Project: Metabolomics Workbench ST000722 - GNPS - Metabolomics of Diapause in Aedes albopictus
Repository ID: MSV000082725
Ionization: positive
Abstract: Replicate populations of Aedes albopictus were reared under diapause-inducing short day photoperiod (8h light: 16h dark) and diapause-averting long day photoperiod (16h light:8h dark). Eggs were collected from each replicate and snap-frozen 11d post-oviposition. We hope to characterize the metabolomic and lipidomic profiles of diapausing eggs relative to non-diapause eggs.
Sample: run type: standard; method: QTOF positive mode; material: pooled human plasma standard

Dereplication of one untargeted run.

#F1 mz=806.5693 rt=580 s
**dominant (over 60%)** 806.5623 [precursor]
**minor (5 to 25%)** 184.0718 [C9H12O4+•]
**trace (up to 5%)** 59.0616	124.9978	507.4179	507.4465	508.4517 [C35H58NO+]	509.4642	524.5259	526.4457 [C31H60NO5+]	533.4155	534.4551	535.4515 [C37H59O2+]	535.4875 [C38H63O+]	546.4534 [C34H60NO4+]	547.4502	551.4749	562.5070	577.5369	623.4981 [C34H72O7P+]	721.4570	743.4628	747.4938 [C43H72O8P+ (loss of C3H9N)]	788.5723	788.7843	789.6743
Which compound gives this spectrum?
Ion formula C46H81NO8P+; adduct and structure open.

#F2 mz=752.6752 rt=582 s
**dominant (over 60%)** 752.6771 [precursor]
**minor (5 to 25%)** 453.3911 [C28H53O4+]	479.4068 [C30H55O4+]	493.4246 [C31H57O4+]	495.4393 [C31H59O4+]	507.4375 [C32H59O4+]	535.4670	563.5005 [C36H67O4+]	577.5214 [C37H69O4+]	734.7371
**trace (up to 5%)** 88.1129 [C5H14N+]	451.3708	465.3920 [C29H53O4+]	467.4101 [C29H55O4+]	481.4240 [C30H57O4+]	509.4575 [C32H61O4+]	521.4556 [C33H61O4+]	523.4615	537.4845 [C34H65O4+]	549.4882 [C35H65O4+]	551.5047 [C35H67O4+]	565.5106	565.5300	591.5319 [C38H71O4+]	605.5314	735.6514 [C46H87O6+ (loss of NH3)]
Annotation?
Lipid: TG 43:1 (C46H86O6, [M+NH4]+).

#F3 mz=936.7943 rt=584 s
**dominant (over 60%)** 625.5174 [C41H69O4+]
**major (25 to 60%)** 919.7346
**minor (5 to 25%)** 339.2873 [C21H39O3+]	615.4984 [C39H67O5+]	623.5034 [C41H67O4+]
What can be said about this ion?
Lipid: TG 57:7 (C60H102O6, [M+NH4]+).

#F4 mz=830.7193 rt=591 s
**dominant (over 60%)** 830.7227 [precursor]
**minor (5 to 25%)** 533.4548 [C34H61O4+]	535.4691 [C34H63O4+]	559.4716 [C36H63O4+]	571.4709 [C37H63O4+]	573.4885 [C37H65O4+]	813.6929 [C52H93O6+ (loss of NH3)]
**trace (up to 5%)** 184.0718	261.2223 [C18H29O+]	311.2550	337.2710	531.4404 [C34H59O4+]	545.4562 [C35H61O4+]	547.4727 [C35H63O4+]	549.4894 [C35H65O4+]	550.5521 [C36H72NO2+]	557.4581 [C36H61O4+]	561.4881 [C36H65O4+]	575.4957	585.4885 [C38H65O4+]	587.5006 [C38H67O4+]	589.5198 [C38H69O4+]	599.4993 [C39H67O4+]	601.5209 [C39H69O4+]	795.6893 [C52H91O5+ (loss of H2O + NH3)]	812.7867	828.0709
What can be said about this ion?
Level 3: TG 49:4 | C52H92O6 | [M+NH4]+. Sum composition; the individual chains are not resolved.

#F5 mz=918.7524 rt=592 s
**dominant (over 60%)** 918.7533 [precursor]
**minor (5 to 25%)** 573.4861 [C37H65O4+]	597.4870 [C39H65O4+]	599.5030 [C39H67O4+]	619.5246	621.4869 [C41H65O4+]	623.5020 [C41H67O4+]	647.5027 [C43H67O4+]	901.7287 [C59H97O6+ (loss of NH3)]
**trace (up to 5%)** 311.2450	337.2722 [C21H37O3+]	339.2883 [C21H39O3+]	571.4673	601.5167 [C39H69O4+]	603.5302 [C39H71O4+]	605.5484 [C39H73O4+]	617.5146 [C39H69O5+]	625.5175 [C41H69O4+]	645.4851 [C43H65O4+]	883.7215
Identity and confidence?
Lipid: TG 56:9 (C59H96O6, [M+NH4]+). Only the total of carbons and double bonds is known.

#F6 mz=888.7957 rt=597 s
**dominant (over 60%)** 577.5179 [C37H69O4+]
**minor (5 to 25%)** 575.5034 [C37H67O4+]	615.4978	871.7388
Which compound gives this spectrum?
Ion C56H106NO6+, likely [M+NH4]+ of C56H102O6; structure open.

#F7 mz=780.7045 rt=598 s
**dominant (over 60%)** 780.7048 [precursor]
**minor (5 to 25%)** 481.4239 [C30H57O4+]	493.4222 [C31H57O4+]	495.4393 [C31H59O4+]	507.4401 [C32H59O4+]	509.4551 [C32H61O4+]	521.4544 [C33H61O4+]	535.4695 [C34H63O4+]	563.5017 [C36H67O4+]	577.5151 [C37H69O4+]
**trace (up to 5%)** 467.4093 [C29H55O4+]	479.4084 [C30H55O4+]	523.4711 [C33H63O4+]	537.4849 [C34H65O4+]	549.4865 [C35H65O4+]	591.5320 [C38H71O4+]	763.6744
Best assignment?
Lipid: TG 45:1 (C48H90O6, [M+NH4]+). Only the total of carbons and double bonds is known.

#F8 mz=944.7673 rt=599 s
**dominant (over 60%)** 944.7664 [precursor]
**minor (5 to 25%)** 599.4993 [C39H67O4+]	623.5011 [C41H67O4+]	625.5157 [C41H69O4+]	927.7414 [C61H99O6+ (loss of NH3)]
**trace (up to 5%)** 203.1786 [C15H23+]	269.2256 [C20H29+]	287.2374 [C20H31O+]	311.2375 [C22H31O+]	337.2732 [C21H37O3+]	339.2885 [C21H39O3+]	597.4860 [C39H65O4+]	621.4838 [C41H65O4+]	645.4870 [C43H65O4+]	647.5032 [C43H67O4+]	649.5154 [C43H69O4+]	671.5038 [C45H67O4+]
Annotation?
Level 3: TG 58:10 | C61H98O6 | [M+NH4]+.

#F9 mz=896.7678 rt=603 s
**dominant (over 60%)** 597.4838 [C39H65O4+]	599.4991 [C39H67O4+]	601.5138	879.7391 [C57H99O6+ (loss of NH3)]	896.7657 [precursor]
**minor (5 to 25%)** 261.2203 [C18H29O+]	263.2363 [C18H31O+]	337.2730 [C21H37O3+]	339.2883 [C21H39O3+]	573.4858 [C37H65O4+]	603.5293	625.5161 [C41H69O4+]	861.7306 [C57H97O5+ (loss of H2O + NH3)]	893.9072
**trace (up to 5%)** 317.2472 [C21H33O2+]
What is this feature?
triacylglycerol; TG 54:6; C57H98O6; [M+NH4]+. Only the total of carbons and double bonds is known.

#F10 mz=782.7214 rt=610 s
**dominant (over 60%)** 782.7217 [precursor]
**major (25 to 60%)** 509.4549 [C32H61O4+]	523.4692 [C33H63O4+]	537.4856 [C34H65O4+]
**minor (5 to 25%)** 184.0726	481.4221 [C30H57O4+]	495.4390 [C31H59O4+]	551.5024 [C35H67O4+]	565.5184 [C36H69O4+]
What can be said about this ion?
[M+NH4]+ of TG 45:0, C48H92O6 (rule-based lipid annotation).

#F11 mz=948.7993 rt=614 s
**dominant (over 60%)** 948.7966 [precursor]
**minor (5 to 25%)** 575.4999 [C37H67O4+]	601.5156 [C39H69O4+]	627.5306 [C41H71O4+]	649.5139 [C43H69O4+]	651.5306 [C43H71O4+]	675.5311 [C45H71O4+]	931.7696 [C61H103O6+ (loss of NH3)]
**trace (up to 5%)** 313.2581	337.2725 [C21H37O3+]	339.2843	599.4988 [C39H67O4+]	603.5266	623.5002 [C41H67O4+]	625.5145 [C41H69O4+]	629.5482 [C41H73O4+]	653.5469 [C43H73O4+]	677.5486 [C45H73O4+]	913.7639 [C61H101O5+ (loss of H2O + NH3)]	945.7722
Annotation?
Lipid: TG 58:8 (C61H102O6, [M+NH4]+). Sum composition; the individual chains are not resolved.

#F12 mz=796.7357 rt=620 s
**dominant (over 60%)** 523.4716 [C33H63O4+]	796.7363 [precursor]
**major (25 to 60%)** 551.5034 [C35H67O4+]
**minor (5 to 25%)** 495.4408 [C31H59O4+]	579.5323 [C37H71O4+]
What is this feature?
Lipid: TG 46:0 (C49H94O6, [M+NH4]+).
